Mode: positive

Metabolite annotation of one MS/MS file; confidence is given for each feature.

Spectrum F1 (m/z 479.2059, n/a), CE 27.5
189.127 100 (C13H17O+); 123.044 89 (C7H7O2+); 479.205 69 (precursor); 327.158 49 (C20H23O4+); 151.039 36 (C8H7O3+); 147.044 35 (C9H7O2+); 147.116 31 (C11H15+); 139.039 29 (C7H7O3+); 461.195 29 (C28H29O6+ loss of H2O); 165.055 26 (C9H9O3+); 163.112 26 (C11H15O+); 119.086 25 (C9H11+); 145.101 25 (C11H13+); 105.070 24 (C8H9+); 303.085 21; 177.054 21 (C10H9O3+); 309.148 19 (C20H21O3+); 109.102 19 (C8H13+); 217.086 18 (C13H13O3+); 163.039 16 (C9H7O3+); 178.058 14; 91.055 14 (C7H7+); 67.055 13 (C5H7+); 291.086 12 (C15H15O6+); 133.065 11 (C9H9O+); 121.101 11 (C9H13+); 411.144 11 (C23H23O7+ loss of C5H8); 119.049 10 (C8H7O+)
Assignment: Tentative composition C28H31O7+. Confidence 0.83.

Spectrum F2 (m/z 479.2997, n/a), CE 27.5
479.300 100 (precursor); 81.070 82 (C6H9+); 67.055 60 (C5H7+); 93.070 55 (C7H9+); 79.055 49 (C6H7+); 211.132 44 (C12H19O3+); 91.055 43 (C7H7+); 81.034 36 (C5H5O+); 193.122 35 (C12H17O2+); 105.070 28 (C8H9+); 107.086 28 (C8H11+); 95.086 25 (C7H11+); 95.049 24 (C6H7O+); 69.071 21 (C5H9+); 149.132 21 (C11H17+); 55.055 21 (C4H7+); 83.086 21 (C6H11+); 119.086 20 (C9H11+); 131.085 19 (C10H11+); 85.029 19 (C4H5O2+); 121.101 19 (C9H13+); 133.101 18 (C10H13+); 461.290 17 (C27H41O6+ loss of H2O); 83.050 16 (C5H7O+); 147.117 15 (C11H15+); 97.065 13 (C6H9O+); 111.081 13 (C7H11O+); 57.034 12 (C3H5O+)
Assignment: The ion is C27H43O7+. Confidence 0.93.

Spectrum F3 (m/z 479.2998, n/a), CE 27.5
479.300 100 (precursor); 81.070 69 (C6H9+); 67.055 59 (C5H7+); 93.070 50 (C7H9+); 79.055 43 (C6H7+); 211.133 42 (C12H19O3+); 81.034 37 (C5H5O+); 91.055 37 (C7H7+); 193.122 32 (C12H17O2+); 107.086 26 (C8H11+); 105.070 26 (C8H9+); 95.050 25 (C6H7O+); 95.086 21 (C7H11+); 83.086 20 (C6H11+); 85.029 19 (C4H5O2+); 69.071 19 (C5H9+); 121.101 19 (C9H13+); 461.290 19 (C27H41O6+ loss of H2O); 149.132 18 (C11H17+); 55.055 17 (C4H7+); 131.086 15 (C10H11+); 119.086 15 (C9H11+); 133.101 13 (C10H13+); 83.050 12 (C5H7O+); 147.117 12 (C11H15+); 267.158 11 (C15H23O4+); 159.117 11 (C12H15+); 157.101 10 (C12H13+)
Assignment: The ion is C27H43O7+. Confidence 0.93.

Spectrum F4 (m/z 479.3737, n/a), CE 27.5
165.091 100 (C10H13O2+); 137.096 11 (C9H13O+); 81.070 9 (C6H9+); 461.280 7; 109.101 7 (C8H13+); 67.055 6 (C5H7+); 95.086 5 (C7H11+); 205.122 5 (C13H17O2+); 119.086 4 (C9H11+); 81.034 4; 79.055 4; 55.055 3; 93.070 3; 147.044 3; 91.055 3; 387.243 3; 97.065 3; 69.071 3; 107.086 3; 109.065 2; 85.029 2; 105.070 2; 123.117 2; 83.086 2; 309.279 2; 121.101 2; 149.132 2
Assignment: C29H51O5+; most likely C29H50O5 as [M+H]+. No structure assigned. Class: Prenol lipids. Confidence 0.94.
Chance of each structure for C29H50O5 [M+H]+: Cc1c(C)c2c(c(C)c1O)CCC(C)(CCCC(C)CCCC(C)(O)CCC(O)C(C)(C)O)O2, p=0.28; Cc1c(C)c2c(c(C)c1O)CCC(C)(CCCC(CO)CCCC(CO)CCCC(C)CO)O2, p=0.11; CCC(O)C(O)CCC(C)(O)CCCC(C)CCCC1(C)CCc2c(C)c(O)c(C)c(C)c2O1, p=0.08; none of these, p=0.53

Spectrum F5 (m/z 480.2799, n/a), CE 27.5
81.070 100 (C6H9+); 85.029 89 (C4H5O2+); 123.117 56 (C9H15+); 151.112 39 (C10H15O+); 71.050 36 (C4H7O+); 69.071 34 (C5H9+); 137.132 31 (C10H17+); 97.029 30 (C5H5O2+); 129.055 25 (C6H9O3+); 95.086 25 (C7H11+); 133.049 24 (C5H9O4+); 73.029 23 (C3H5O2+); 115.039 21 (C5H7O3+); 69.034 20 (C4H5O+); 147.065 19 (C6H11O4+); 145.049 17 (C6H9O4+); 57.034 17 (C3H5O+); 127.039 16 (C6H7O3+); 109.101 10 (C8H13+); 79.055 10 (C6H7+); 67.055 9 (C5H7+); 283.154 9; 147.044 8 (C9H7O2+); 55.019 7 (C3H3O+); 83.050 7 (C5H7O+); 61.029 6 (C2H5O2+); 163.059 6 (C6H11O5+); 169.122 6 (C10H17O2+)
Assignment: C22H42NO10+; most likely C22H38O10 as [M+NH4]+. No structure assigned. Confidence 0.94.

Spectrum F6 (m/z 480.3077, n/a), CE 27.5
339.289 100 (C21H39O3+); 62.061 28 (C2H8NO+); 308.294 27 (C20H38NO+); 69.071 17 (C5H9+); 81.071 13 (C6H9+); 95.086 13 (C7H11+); 55.055 10 (C4H7+); 67.055 10 (C5H7+); 83.086 9 (C6H11+); 57.071 8 (C4H9+); 109.101 7 (C8H13+); 93.071 6 (C7H9+); 155.010 6 (C3H8O5P+); 265.253 6 (C18H33O+); 480.309 6 (precursor); 462.296 6; 98.984 5 (H4O4P+); 97.101 5 (C7H13+); 439.140 5; 121.101 5 (C9H13+); 135.117 5 (C10H15+); 419.256 4 (C21H40O6P+ loss of C2H7NO); 79.055 4 (C6H7+); 216.063 4; 107.086 3; 57.034 3; 466.125 3; 105.070 3
Assignment: LPE 18:1, C23H46NO7P, [M+H]+; lysophosphatidylethanolamine by its class-specific fragments. Double-bond position and branching are not determined.

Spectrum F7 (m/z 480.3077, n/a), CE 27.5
339.289 100 (C21H39O3+); 69.071 17 (C5H9+); 95.086 13 (C7H11+); 83.086 12 (C6H11+); 81.070 11 (C6H9+); 55.055 10 (C4H7+); 67.055 10 (C5H7+); 93.070 7 (C7H9+); 97.101 7 (C7H13+); 57.034 7 (C3H5O+); 121.101 6 (C9H13+); 57.071 6 (C4H9+); 79.055 5 (C6H7+); 109.101 5 (C8H13+); 107.086 5 (C8H11+); 308.294 5 (C20H38NO+); 135.117 4 (C10H15+); 71.086 3; 340.293 2
Assignment: lysophosphatidylethanolamine; LPE 18:1; C23H46NO7P; [M+H]+. The chain is known only by its carbons and double bonds.

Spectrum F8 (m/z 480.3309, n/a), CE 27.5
95.086 100 (C7H11+); 367.263 85 (C25H35O2+); 81.070 83 (C6H9+); 105.070 67 (C8H9+); 107.086 52 (C8H11+); 385.274 51 (C25H37O3+ loss of C2H9NO3); 133.101 50 (C10H13+); 131.085 49 (C10H11+); 93.070 46 (C7H9+); 121.101 44 (C9H13+); 145.101 43 (C11H13+); 109.101 43 (C8H13+); 159.117 41 (C12H15+); 143.086 41 (C11H11+); 119.086 40 (C9H11+); 67.055 39 (C5H7+); 157.101 39 (C12H13+); 171.116 37 (C13H15+); 123.117 36 (C9H15+); 147.117 36 (C11H15+); 357.278 35 (C24H37O2+); 135.117 35 (C10H15+); 339.267 34 (C24H35O+); 161.132 31 (C12H17+); 79.055 30 (C6H7+); 69.071 30 (C5H9+); 373.273 28 (C24H37O3+); 403.287 28
Assignment: C27H46NO6+; most likely C27H42O6 as [M+NH4]+. No structure assigned. Class: Prenol lipids. Confidence 0.96.

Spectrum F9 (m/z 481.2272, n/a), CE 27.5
137.096 100 (C9H13O+); 165.091 94 (C10H13O2+); 309.133 53; 109.101 46 (C8H13+); 169.122 41 (C10H17O2+); 81.070 26 (C6H9+); 177.054 20 (C10H9O3+); 109.029 18 (C6H5O2+); 81.034 17 (C5H5O+); 67.055 17 (C5H7+); 327.143 15; 201.112 14 (C10H17O4+); 85.029 14 (C4H5O2+); 101.060 12 (C5H9O2+); 127.039 11 (C6H7O3+); 71.050 11 (C4H7O+); 69.034 11 (C4H5O+); 97.029 10 (C5H5O2+); 123.117 10 (C9H15+); 95.086 9 (C7H11+); 145.028 9 (C9H5O2+); 157.122 8 (C9H17O2+); 187.132 8 (C10H19O3+); 73.029 8 (C3H5O2+); 139.111 7 (C9H15O+); 291.123 7; 183.102 7 (C10H15O3+); 93.070 7 (C7H9+)
Assignment: C21H37O12+; most likely C21H36O12 as [M+H]+. No structure assigned. Confidence 0.93.

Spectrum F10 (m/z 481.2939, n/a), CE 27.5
435.289 100 (C29H39O3+ loss of CH2O2); 187.148 88 (C14H19+); 247.132 64 (C15H19O3+); 119.086 60 (C9H11+); 145.101 58 (C11H13+); 463.284 44 (C30H39O4+ loss of H2O); 481.293 43 (precursor); 235.132 36 (C14H19O3+); 133.101 34 (C10H13+); 261.148 32 (C16H21O3+); 185.132 30 (C14H17+); 105.070 28 (C8H9+); 131.085 28 (C10H11+); 159.117 23 (C12H15+); 107.086 23 (C8H11+); 93.070 23 (C7H9+); 81.070 20 (C6H9+); 173.132 19 (C13H17+); 95.086 18 (C7H11+); 157.101 18 (C12H13+); 221.116 16 (C13H17O3+); 201.164 16 (C15H21+); 91.055 16 (C7H7+); 147.117 15 (C11H15+); 189.163 15 (C14H21+); 175.148 14 (C13H19+); 161.133 13 (C12H17+); 171.117 12 (C13H15+)
Assignment: The ion is C30H41O5+. Confidence 0.99.

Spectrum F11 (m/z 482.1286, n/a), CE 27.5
123.044 100 (C7H7O2+); 313.055 81 (C13H13O9+); 168.065 29 (C8H10NO3+); 121.028 28 (C7H5O2+); 165.018 26 (C8H5O4+); 183.029 23 (C8H7O5+); 447.091 20 (C21H19O11+ loss of H2O + NH3); 233.044 18 (C12H9O5+); 223.023 17 (C10H7O6+); 297.060 16 (C13H13O8+); 139.039 15 (C7H7O3+); 140.070 14; 465.101 12; 277.034 10 (C13H9O7+); 179.034 10 (C9H7O4+); 295.044 10; 261.039 9 (C13H9O6+); 249.039 9 (C12H9O6+); 69.071 9 (C5H9+); 151.038 8 (C8H7O3+); 283.081 8 (C13H15O7+); 429.081 8 (C21H17O10+ loss of 2 H2O + NH3); 85.029 8 (C4H5O2+); 163.039 8 (C9H7O3+); 177.018 8 (C9H5O4+); 267.049 8; 325.054 8; 205.049 8 (C11H9O4+)
Assignment: The ion is best explained as C21H24NO12+.

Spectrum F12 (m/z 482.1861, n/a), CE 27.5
121.028 100 (C7H5O2+); 283.081 35; 139.039 19 (C7H7O3+); 265.070 8 (C13H13O6+); 81.034 5 (C5H5O+); 95.049 5 (C6H7O+); 85.029 4 (C4H5O2+); 69.034 4 (C4H5O+); 97.029 3; 183.086 2; 109.029 2; 127.039 2
Assignment: C19H32NO13+; most likely C19H28O13 as [M+NH4]+. No structure assigned. Class: Fatty Acyls. Confidence 1.00.
Chance of each structure for C19H28O13 [M+NH4]+: O=C(OCC1OC(OCC(O)C(O)C(O)C(O)CO)C(O)C(O)C1O)c1ccc(O)cc1 (in silico), p=0.20; none of these, p=0.80
